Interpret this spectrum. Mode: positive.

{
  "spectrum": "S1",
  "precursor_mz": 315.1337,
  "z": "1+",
  "data": [[88.9812, 49], [97.9545, 49], [101.8543, 48], [126.8706, 49], [126.9517, 47], [130.1125, 54], [159.9966, 269], [215.0400, 51], [227.1169, 1000, "C14H15N2O+ (loss of C3H4O3)"], [229.9179, 48], [241.1331, 72, "C15H17N2O+ (loss of C2H2O3)"], [253.1328, 105, "C16H17N2O+ (loss of CH2O3)"], [255.1120, 617, "C15H15N2O2+ (loss of C2H4O2)"], [269.1271, 545, "C16H17N2O2+ (loss of CH2O2)"], [287.1376, 456, "C16H19N2O3+ (loss of CO)"], [297.1213, 108, "C17H17N2O3+ (loss of H2O)"]]
}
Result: Ion C17H19N2O4+, likely [M+H]+ of C17H18N2O4; structure open. Estimated probability 0.80. tR 2189 s.

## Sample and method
Sample origin: Streptomyces coelicolor
Instrument: Diones UltiMate 3000
Preparation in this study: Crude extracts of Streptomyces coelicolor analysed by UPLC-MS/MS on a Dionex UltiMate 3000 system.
Dataset: Streptomyces data August 2019
